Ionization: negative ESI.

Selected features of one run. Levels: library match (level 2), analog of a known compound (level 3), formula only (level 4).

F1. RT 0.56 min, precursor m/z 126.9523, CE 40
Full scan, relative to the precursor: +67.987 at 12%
79.956:10000
80.964:9209 (HO3S- (CH2S lost))
126.952:8877 (precursor)
63.961:628
Result: CH3O3S2-; most likely CH4O3S2 as [M-H]-. No structure assigned. Confidence 0.99.
Possible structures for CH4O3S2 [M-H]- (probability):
- sulfanylmethanesulfonic acid, O=S(=O)(O)CS: 38%
- sulfosulfanylmethane, CSS(=O)(=O)O: 37%
- other: 25%

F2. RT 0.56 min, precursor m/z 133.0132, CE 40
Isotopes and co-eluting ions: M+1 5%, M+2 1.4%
115.003:10000 (C4H3O4- (H2O lost))
71.013:5103 (C3H3O2- (CH2O3 lost))
133.013:4307 (precursor)
72.992:1060 (C2HO3- (C2H4O2 lost))
89.023:683 (C3H5O3- (CO2 lost))
Result: Malic acid, C4H6O5, [M-H]-, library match (level 2). SMILES O=C(O)CC(O)C(=O)O No standard was run, so an isomer is possible.

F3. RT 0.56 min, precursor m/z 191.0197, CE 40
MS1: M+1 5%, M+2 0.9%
111.008:10000 (C5H3O3- (CH4O4 lost))
87.008:3960 (C3H3O3-)
85.029:2568 (C4H5O2-)
191.018:2271 (precursor)
129.018:649 (C5H5O4- (CH2O3 lost))
57.034:576 (C3H5O-)
173.009:571 (C6H5O6- (H2O lost))
117.018:348
Result: Level 2: Citric acid | C6H8O7 | [M-H]- | O=C(O)CC(O)(CC(=O)O)C(=O)O

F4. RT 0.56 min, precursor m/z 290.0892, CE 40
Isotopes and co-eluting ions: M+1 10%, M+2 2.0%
128.034:10000 (C5H6NO3-)
200.056:3511 (C8H10NO5- (C3H6O3 lost))
290.085:1783 (precursor)
170.045:778 (C7H8NO4-)
230.066:328
Result: C11H16NO8-; most likely C11H17NO8 as [M-H]-. No structure assigned. Confidence 0.99.
Possible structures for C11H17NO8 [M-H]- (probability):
- N-Fructosyl pyroglutamate, O=C(O)C1CCC(=O)N1CC1(O)OC(CO)C(O)C1O: 30%
- O=C(O)C1CCC(=O)N1CC1(O)OCC(O)C(O)C1O: 17%
- O=C(CN1C(=O)CCC1C(=O)O)C(O)C(O)C(O)CO: 5%
- other: 48%

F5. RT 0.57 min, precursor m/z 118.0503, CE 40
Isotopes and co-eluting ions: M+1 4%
74.024:10000 (C2H4NO2- glycinate)
72.008:4736 (C2H2NO2- (C2H6O lost))
118.050:2939 (precursor)
100.925:1058
Result: [M-H]- of C4H9NO3: threonine, CC(O)C(N)C(=O)O. Likely class: Carboxylic acids and derivatives. Confidence 0.93.
Possible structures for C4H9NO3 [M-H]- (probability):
- threonine, CC(O)C(N)C(=O)O: 93%
- other: 7%

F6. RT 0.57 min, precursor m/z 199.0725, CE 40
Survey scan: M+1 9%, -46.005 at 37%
199.072:10000 (precursor)
155.082:6377 (C7H11N2O2- (CO2 lost))
127.051:3115 (C5H7N2O2- (C3H4O2 lost))
82.029:1937 (C4H4NO-)
96.969:1914
99.056:1445 (C4H7N2O-)
78.958:1355
88.039:1317 (C3H6NO2-)
109.040:475 (C5H5N2O- (C3H6O3 lost))
71.013:421 (C3H3O2-)
84.045:413 (C4H6NO-)
127.087:310 (C6H11N2O- (C2O3 lost))
126.041:309
131.045:271 (C4H7N2O3- (C4H4O lost))
Result: Composition C8H11N2O4-; not identified further. May be an in-source fragment. Confidence 1.00.

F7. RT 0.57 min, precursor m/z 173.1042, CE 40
131.082:10000 (C5H11N2O2- (CH2N2 lost))
129.103:4392
74.024:2345 (C2H4NO2- (C4H9N3 lost))
111.008:2269
85.029:1826 (C4H5O2- (C2H8N4 lost))
87.056:1565 (C3H7N2O- (C3H6N2O lost))
58.029:1554 (C2H4NO-)
155.046:1354
116.071:848 (C5H10NO2- (CH3N3 lost))
88.040:519 (C3H6NO2- (C3H7N3 lost))
80.963:428
114.019:415
156.077:389
129.018:376
Result: C6H13N4O2-; most likely C6H14N4O2 as [M-H]-. No structure assigned. Confidence 0.98.
Possible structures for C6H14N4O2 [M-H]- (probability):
- Arginine, NC(N)=NCCCC(N)C(=O)O: 45%
- other: 55%

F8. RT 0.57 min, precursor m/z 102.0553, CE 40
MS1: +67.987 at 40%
102.055:10000 (precursor)
60.008:328 (CH2NO2- (C3H6 lost))
59.013:290 (C2H3O2- (C2H5N lost))
58.029:240 (C2H4NO- (C2H4O lost))
74.024:225 (C2H4NO2- (C2H4 lost))
74.032:148
Result: Composition C4H8NO2-; not identified further. May be an in-source fragment. Confidence 1.00.

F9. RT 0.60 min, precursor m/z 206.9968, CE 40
80.964:10000 (HO3S-)
206.996:2179 (precursor)
125.023:823 (C6H5O3- (H2O3S lost))
79.956:616
161.045:578
73.029:360
59.013:357
Result: C6H7O6S-; most likely C6H8O6S as [M-H]-. No structure assigned. Confidence 0.98.
Possible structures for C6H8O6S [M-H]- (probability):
- hydroxy-[5-(hydroxymethyl)furan-2-yl]methanesulfonic acid, O=S(=O)(O)C(O)c1ccc(CO)o1: 31%
- 2-(2,5-dioxooxolan-3-yl)ethanesulfonic acid, O=C1CC(CCS(=O)(=O)O)C(=O)O1: 5%
- (4-methyl-2,5-dioxooxolan-3-yl)methanesulfonic acid, CC1C(=O)OC(=O)C1CS(=O)(=O)O: 5%
- 4.5-Dimethyl-3-hydroxy-2,5-dihydrofuran-2-one sulfate, CC1=C(OS(=O)(=O)O)C(=O)OC1C: 3%
- other: 56%

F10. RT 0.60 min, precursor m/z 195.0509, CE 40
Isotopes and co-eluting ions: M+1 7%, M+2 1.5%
195.050:10000 (precursor)
75.008:7617 (C2H3O3-)
129.019:4263 (C5H5O4- (CH6O3 lost))
80.964:3579
99.008:1830 (C4H3O3- (C2H8O4 lost))
59.013:1556 (C2H3O2-)
87.008:1278 (C3H3O3-)
71.013:898 (C3H3O2-)
57.034:592 (C3H5O-)
85.029:568 (C4H5O2-)
177.040:565 (C6H9O6- (H2O lost))
96.958:370
72.992:356 (C2HO3-)
89.024:333 (C3H5O3-)
Result: C6H12O7, [M-H]-: Gluconic acid or an isomer (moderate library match). O=C(O)C(O)C(O)C(O)C(O)CO A positional isomer or stereoisomer could give the same spectrum.

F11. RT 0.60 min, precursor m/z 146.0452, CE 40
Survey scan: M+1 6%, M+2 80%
102.055:10000 (C4H8NO2- (CO2 lost))
128.035:5322 (C5H6NO3- (H2O lost))
146.045:4102 (precursor)
Result: Composition C5H8NO4-; not identified further. May be an in-source fragment. Confidence 1.00.

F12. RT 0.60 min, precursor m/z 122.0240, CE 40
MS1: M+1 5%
122.023:10000 (precursor)
78.034:5210 (C5H4N- (CO2 lost))
94.029:3269 (C5H4NO- (CO lost))
104.143:161
Result: C6H4NO2-; most likely C6H5NO2 as [M-H]-. No structure assigned. Confidence 0.99.
Possible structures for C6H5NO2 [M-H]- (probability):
- Isonicotinic acid, O=C(O)c1ccncc1: 30%
- nicotinic acid, O=C(O)c1cccnc1: 16%
- Picolinic acid, O=C(O)c1ccccn1: 13%
- 1,4-dihydrofuro[3,4-b]pyrrol-6-one, O=C1OCc2cc[nH]c21: 4%
- 2-hydroxy-4-iminocyclohexa-2,5-dien-1-one, N=C1C=CC(=O)C(O)=C1: 4%
- other: 33%

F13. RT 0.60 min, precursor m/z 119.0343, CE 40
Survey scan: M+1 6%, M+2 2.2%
119.034:10000 (precursor)
73.029:3889 (C3H5O2- (CH2O2 lost))
71.013:1990 (C3H3O2- (CH4O2 lost))
87.008:897 (C3H3O3- (CH4O lost))
89.024:811 (C3H5O3- (CH2O lost))
101.024:266 (C4H5O3- (H2O lost))
55.018:202 (C3H3O- (CH2O2 + H2O lost))
59.013:142
Result: Composition C4H7O4-; not identified further. Confidence 0.92.

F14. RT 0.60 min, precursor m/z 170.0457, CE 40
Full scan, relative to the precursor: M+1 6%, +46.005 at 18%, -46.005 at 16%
170.045:10000 (precursor)
70.029:9272 (C3H4NO-)
126.055:4788 (C6H8NO2- (CO2 lost))
128.035:2053 (C5H6NO3- (C2H2O lost))
96.045:818 (C5H6NO- (C2H2O3 lost))
90.001:801
96.959:712
69.034:568 (C4H5O-)
98.060:551 (C5H8NO- (C2O3 lost))
98.024:384 (C4H4NO2- (C3H4O2 lost))
Result: Composition C7H8NO4-; not identified further. Confidence 1.00.

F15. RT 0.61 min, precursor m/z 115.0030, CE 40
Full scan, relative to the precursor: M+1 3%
71.013:10000 (C3H3O2- (CO2 lost))
115.003:1355 (precursor)
97.930:544
68.995:317
Result: Composition C4H3O4-; not identified further. Confidence 1.00.

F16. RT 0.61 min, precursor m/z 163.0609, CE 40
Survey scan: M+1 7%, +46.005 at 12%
163.060:10000 (precursor)
119.034:7056 (C4H7O4- (C2H4O lost))
101.023:2576 (C4H5O3- (C2H6O2 lost))
73.029:1471 (C3H5O2- (C3H6O3 lost))
87.007:1401 (C3H3O3- (C3H8O2 lost))
87.044:1057 (C4H7O2- (C2H4O3 lost))
99.008:793 (C4H3O3- (C2H8O2 lost))
145.015:748
71.013:620 (C3H3O2- (C3H8O3 lost))
55.018:594 (C3H3O-)
117.055:559 (C5H9O3- (CH2O2 lost))
75.008:502 (C2H3O3- (C4H8O2 lost))
117.018:435 (C4H5O4- (C2H6O lost))
145.049:430 (C6H9O4- (H2O lost))
Result: Composition C6H11O5-; not identified further. Confidence 0.99.

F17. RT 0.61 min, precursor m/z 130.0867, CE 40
130.086:10000 (precursor)
88.039:884 (C3H6NO2- (C3H6 lost))
86.032:265
58.029:165 (C2H4NO- (C4H8O lost))
86.060:142 (C4H8NO- (C2H4O lost))
112.039:127
85.028:126 (C4H5O2- (C2H7N lost))
100.003:89
74.024:64 (C2H4NO2- (C4H8 lost))
Result: Composition C6H12NO2-; not identified further. Likely class: Carboxylic acids and derivatives. Confidence 1.00.

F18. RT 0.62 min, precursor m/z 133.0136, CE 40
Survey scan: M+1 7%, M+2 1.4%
115.003:10000 (C4H3O4- (H2O lost))
71.013:7139 (C3H3O2- (CH2O3 lost))
133.014:4236 (precursor)
89.024:1564 (C3H5O3- (CO2 lost))
72.992:1218 (C2HO3- (C2H4O2 lost))
87.008:1111 (C3H3O3- (CH2O2 lost))
87.044:313
Result: Neutral formula C4H6O5 ([M-H]-); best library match Malic acid, SMILES O=C(O)CC(O)C(=O)O. Stereochemistry is not determined.

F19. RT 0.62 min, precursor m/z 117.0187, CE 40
73.029:10000 (C3H5O2- (CO2 lost))
99.925:4146
117.018:2718 (precursor)
99.008:937 (C4H3O3- (H2O lost))
Result: Composition C4H5O4-; not identified further. Confidence 1.00.

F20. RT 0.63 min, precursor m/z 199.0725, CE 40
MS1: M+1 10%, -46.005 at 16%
199.072:10000 (precursor)
155.082:6450 (C7H11N2O2- (CO2 lost))
127.051:2024 (C5H7N2O2- (C3H4O2 lost))
82.029:1787 (C4H4NO-)
99.055:1503 (C4H7N2O-)
88.039:1351 (C3H6NO2-)
78.958:1184
96.969:989
84.044:401 (C4H6NO-)
126.042:309
71.013:271 (C3H3O2-)
139.050:271 (C6H7N2O2- (C2H4O2 lost))
112.040:249
127.083:242
Result: Composition C8H11N2O4-; not identified further. May be an in-source fragment. Confidence 1.00.

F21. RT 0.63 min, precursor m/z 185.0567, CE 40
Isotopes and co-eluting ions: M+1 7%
141.066:10000 (C6H9N2O2- (CO2 lost))
185.056:7256 (precursor)
82.029:2039 (C4H4NO-)
85.040:1880 (C3H5N2O-)
113.035:1370 (C4H5N2O2- (C3H4O2 lost))
113.071:837 (C5H9N2O- (C2O3 lost))
112.025:640
84.045:560 (C4H6NO-)
83.023:386
125.035:378
70.029:377
111.008:356
98.060:341
111.056:309
Result: Composition C7H9N2O4-; not identified further. May be an in-source fragment. Confidence 1.00.

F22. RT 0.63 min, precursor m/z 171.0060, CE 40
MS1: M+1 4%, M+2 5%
78.958:10000 (O3P- (C3H8O3 lost))
171.006:2161 (precursor)
96.969:696 (H2O4P- (C3H6O2 lost))
Result: C3H8O6P-; most likely C3H9O6P as [M-H]-. No structure assigned. Confidence 1.00.
Possible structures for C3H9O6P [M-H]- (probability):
- Glycerol 3-phosphate, O=P(O)(O)OCC(O)CO: 18%
- Glycerol 2-phosphate, O=P(O)(O)OC(CO)CO: 18%
- other: 64%

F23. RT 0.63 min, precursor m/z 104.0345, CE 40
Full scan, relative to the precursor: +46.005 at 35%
74.024:10000 (C2H4NO2- (CH2O lost))
104.034:4861 (precursor)
72.008:4509 (C2H2NO2- (CH4O lost))
Result: Composition C3H6NO3-; not identified further. May be an in-source fragment. Confidence 0.92.

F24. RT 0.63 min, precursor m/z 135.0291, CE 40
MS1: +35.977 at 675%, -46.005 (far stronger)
75.008:10000 (C2H3O3- (C2H4O2 lost))
135.029:7339 (precursor)
117.005:1930
71.013:1346 (C3H3O2- (CH2O2 + H2O lost))
59.013:1034 (C2H3O2- (C2H4O3 lost))
72.992:1031 (C2HO3- (C2H6O2 lost))
92.025:957
73.017:687
87.007:541 (C3H3O3- (CH4O2 lost))
115.002:449
89.023:348 (C3H5O3- (CH2O2 lost))
Result: Tentative: Threonic acid (C4H8O5, [M-H]-), O=C(O)C(O)C(O)CO, or a close isomer.

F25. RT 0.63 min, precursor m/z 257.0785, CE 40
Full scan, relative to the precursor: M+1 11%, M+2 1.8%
128.034:10000 (C5H6NO3-)
80.964:5708
257.079:3562
239.067:3357
113.023:1859 (C5H5O3-)
225.007:1630
82.029:1537 (C4H4NO-)
127.050:1033 (C5H7N2O2-)
169.097:981 (C8H13N2O2- (C2O4 lost))
213.087:796 (C9H13N2O4- (CO2 lost))
84.045:761 (C4H6NO-)
143.034:599 (C6H7O4-)
85.028:585 (C4H5O2-)
113.071:520 (C5H9N2O-)
Result: Composition C10H13N2O6-; not identified further. Likely class: Carboxylic acids and derivatives. Confidence 1.00.

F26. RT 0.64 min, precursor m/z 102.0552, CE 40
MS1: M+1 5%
102.055:10000 (precursor)
60.008:137 (CH2NO2- (C3H6 lost))
59.013:110 (C2H3O2- (C2H5N lost))
84.045:99 (C4H6NO- (H2O lost))
60.891:50
Result: Composition C4H8NO2-; not identified further. May be an in-source fragment. Confidence 0.99.

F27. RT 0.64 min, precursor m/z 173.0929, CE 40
131.082:10000 (C5H11N2O2- (C2H2O lost))
173.092:4604 (precursor)
129.103:3047 (C6H13N2O- (CO2 lost))
116.071:2688 (C5H10NO2- (C2H3NO lost))
85.029:1149 (C4H5O2- (C3H8N2O lost))
73.040:657 (C2H5N2O-)
155.046:597
111.008:573
87.055:560 (C3H7N2O- (C4H6O2 lost))
80.963:551
78.958:495
58.029:424 (C2H4NO-)
156.078:355
74.024:327
Result: C7H13N2O3-; most likely C7H14N2O3 as [M-H]-. No structure assigned. Confidence 0.99.
Possible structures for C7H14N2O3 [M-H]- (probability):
- N-Alpha-Acetyl-Ornithine, CC(=O)NC(CCCN)C(=O)O: 16%
- 2-(2-acetylhydrazinyl)-3-methylbutanoic acid, CC(=O)NNC(C(=O)O)C(C)C: 11%
- Gly-Val, CC(C)C(NC(=O)CN)C(=O)O: 4%
- other: 69%

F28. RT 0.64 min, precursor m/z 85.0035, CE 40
85.003:10000 (precursor)
57.992:644 (CNO2- (HCN lost))
55.018:189
57.033:127
77.020:81
Result: C2HN2O2-; most likely C2H2N2O2 as [M-H]-. No structure assigned. Confidence 0.99.
Possible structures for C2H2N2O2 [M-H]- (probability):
- 1-cyano-N-hydroxyformamide, N#CC(=O)NO: 15%
- 1,2,4-oxadiazol-3-one, O=c1nco[nH]1: 6%
- 1,2,5-oxadiazol-3-one, Oc1cnon1 (in silico): 3%
- other: 76%

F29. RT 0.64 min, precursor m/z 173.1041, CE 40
131.082:10000 (C5H11N2O2- (CH2N2 lost))
129.102:3467
116.071:3225 (C5H10NO2- (CH3N3 lost))
85.029:1122 (C4H5O2- (C2H8N4 lost))
73.040:783 (C2H5N2O-)
87.055:641 (C3H7N2O- (C3H6N2O lost))
111.008:595
155.045:580
78.958:565
80.963:564
58.029:457 (C2H4NO-)
74.024:378
156.077:377
129.019:332
Result: C6H13N4O2-; most likely C6H14N4O2 as [M-H]-. No structure assigned. Confidence 0.99.
Possible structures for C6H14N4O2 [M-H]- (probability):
- Arginine, NC(N)=NCCCC(N)C(=O)O: 46%
- other: 54%

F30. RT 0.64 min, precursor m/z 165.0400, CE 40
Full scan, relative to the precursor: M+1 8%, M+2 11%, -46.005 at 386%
75.008:10000 (C2H3O3- (C3H6O3 lost))
165.039:7974 (precursor)
96.969:3503
80.964:2686
96.958:2184
78.958:1554
129.018:1329 (C5H5O4- (2 H2O lost))
59.013:1288 (C2H3O2-)
72.992:869 (C2HO3- (C3H8O3 lost))
147.028:751 (C5H7O5- (H2O lost))
99.008:750 (C4H3O3- (CH6O3 lost))
87.008:652 (C3H3O3- (C2H6O3 lost))
147.046:480
71.013:453 (C3H3O2- (C2H6O4 lost))
Result: Composition C5H9O6-; not identified further. Likely class: Organooxygen compounds. Confidence 1.00.
